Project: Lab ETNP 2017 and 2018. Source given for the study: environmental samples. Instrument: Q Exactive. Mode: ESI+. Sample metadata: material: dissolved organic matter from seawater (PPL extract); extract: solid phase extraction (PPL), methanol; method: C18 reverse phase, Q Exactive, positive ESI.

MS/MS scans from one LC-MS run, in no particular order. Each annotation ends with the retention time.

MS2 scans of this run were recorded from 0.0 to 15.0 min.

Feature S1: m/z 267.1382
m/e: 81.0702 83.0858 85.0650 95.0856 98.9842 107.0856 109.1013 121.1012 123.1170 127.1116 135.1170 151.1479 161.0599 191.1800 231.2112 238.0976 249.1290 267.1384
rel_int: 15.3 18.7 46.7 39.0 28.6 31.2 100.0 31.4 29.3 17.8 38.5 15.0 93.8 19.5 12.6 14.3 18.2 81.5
ann: [C6H9+] [C6H11+] [C5H9O+] [C7H11+] - [C8H11+] [C8H13+] [C9H13+] - - [C10H15+] - [C10H9O2+] - - - - [C18H19O2+ precursor]
Feature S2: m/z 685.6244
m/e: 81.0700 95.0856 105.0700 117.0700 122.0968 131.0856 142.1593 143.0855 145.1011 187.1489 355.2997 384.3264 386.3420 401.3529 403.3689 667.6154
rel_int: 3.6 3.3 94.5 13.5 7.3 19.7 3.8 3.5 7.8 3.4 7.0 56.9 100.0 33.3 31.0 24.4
ann: - - [C8H9+] [C9H9+] [C8H12N+] [C10H11+] - - [C11H13+] - [C25H39O+] [C26H42NO+] [C26H44NO+] [C26H45N2O+] [C26H47N2O+] [C44H79N2O2+]
Feature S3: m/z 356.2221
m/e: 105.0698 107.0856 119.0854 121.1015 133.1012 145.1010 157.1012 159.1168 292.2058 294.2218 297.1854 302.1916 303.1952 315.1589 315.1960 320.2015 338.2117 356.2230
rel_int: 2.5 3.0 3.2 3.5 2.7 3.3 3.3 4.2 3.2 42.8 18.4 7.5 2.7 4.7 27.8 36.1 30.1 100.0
ann: [C8H9+] [C8H11+] [C9H11+] [C9H13+] [C10H13+] [C11H13+] [C12H13+] [C12H15+] [C21H26N+] [C21H28N+] [C20H25O2+] [C22H24N+] - - [C20H27O3+] [C22H26NO+] [C22H28NO2+] [C22H30NO3+ precursor]
Feature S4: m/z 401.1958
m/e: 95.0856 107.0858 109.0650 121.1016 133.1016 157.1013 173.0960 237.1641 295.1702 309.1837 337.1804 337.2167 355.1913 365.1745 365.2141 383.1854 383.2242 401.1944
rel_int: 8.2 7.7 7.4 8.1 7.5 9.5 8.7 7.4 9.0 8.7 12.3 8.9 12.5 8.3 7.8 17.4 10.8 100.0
ann: [C7H11+] [C8H11+] [C7H9O+] [C9H13+] [C10H13+] [C12H13+] [C12H13O+] [C18H21+] [C20H23O2+] - [C22H25O3+] - [C22H27O4+] [C23H25O4+] - [C23H27O5+] - [C23H29O6+ precursor]
Feature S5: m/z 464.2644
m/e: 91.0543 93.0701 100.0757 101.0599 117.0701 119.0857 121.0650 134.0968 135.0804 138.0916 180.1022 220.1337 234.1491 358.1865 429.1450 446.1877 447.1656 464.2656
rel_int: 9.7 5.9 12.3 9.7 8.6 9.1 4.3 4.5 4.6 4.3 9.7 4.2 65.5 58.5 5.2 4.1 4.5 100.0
ann: [C7H7+] [C7H9+] [C5H10NO+] [C5H9O2+] [C9H9+] [C9H11+] [C8H9O+] [C9H12N+] [C9H11O+] [C8H12NO+] [C10H14NO2+] [C13H18NO2+] [C14H20NO2+] [C17H28NO7+] - - - [C25H38NO7+ precursor]
Feature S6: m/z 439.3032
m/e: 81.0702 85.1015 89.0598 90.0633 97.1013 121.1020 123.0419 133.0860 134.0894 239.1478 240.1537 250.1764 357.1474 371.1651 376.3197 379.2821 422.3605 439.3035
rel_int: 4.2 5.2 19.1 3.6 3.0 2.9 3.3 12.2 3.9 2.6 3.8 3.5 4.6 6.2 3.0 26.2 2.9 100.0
ann: [C6H9+] [C6H13+] - - [C7H13+] [C9H13+] [C5H8NaO2+] - - - - - - - - [C21H40NaO4+] - [C23H44NaO6+ precursor]
Feature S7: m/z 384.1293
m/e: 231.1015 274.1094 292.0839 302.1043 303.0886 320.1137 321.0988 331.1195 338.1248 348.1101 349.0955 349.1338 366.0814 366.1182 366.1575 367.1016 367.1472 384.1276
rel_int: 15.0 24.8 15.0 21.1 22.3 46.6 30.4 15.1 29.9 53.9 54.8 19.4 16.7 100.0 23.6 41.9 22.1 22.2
ann: [C14H15O3+] - - - - [C16H18NO6+] - - [C16H20NO7+] - - - - [C17H20NO8+] - [C17H19O9+] - [C17H22NO9+ precursor]
Feature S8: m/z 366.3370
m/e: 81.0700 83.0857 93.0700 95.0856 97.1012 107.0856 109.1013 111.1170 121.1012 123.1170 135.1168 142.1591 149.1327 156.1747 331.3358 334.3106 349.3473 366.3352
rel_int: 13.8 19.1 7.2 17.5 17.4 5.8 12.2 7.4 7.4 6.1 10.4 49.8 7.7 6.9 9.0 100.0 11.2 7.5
ann: [C6H9+] [C6H11+] [C7H9+] [C7H11+] [C7H13+] [C8H11+] [C8H13+] [C8H15+] [C9H13+] [C9H15+] [C10H15+] [C9H20N+] [C11H17+] [C10H22N+] - [C22H40NO+] - [C23H44NO2+ precursor]

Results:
S1 (267.1382): Ion formula C18H19O2+; adduct and structure open. Observed at 10.4 min.
S2 (685.6244): Tentative composition C44H81N2O3+. Observed at 11.5 min.
S3 (356.2221): Ion formula C22H30NO3+; adduct and structure open. Observed at 9.1 min.
S4 (401.1958): Ion formula C23H29O6+; adduct and structure open. Observed at 8.1 min.
S5 (464.2644): Ion formula C25H38NO7+; adduct and structure open. Observed at 5.6 min.
S6 (439.3032): Likely formula C23H44O6 ([M+Na]+, ion C23H44NaO6+). Observed at 10.9 min.
S7 (384.1293): Ion formula C17H22NO9+; adduct and structure open. Observed at 2.3 min.
S8 (366.3370): Ion formula C23H44NO2+; adduct and structure open. Observed at 11.4 min.
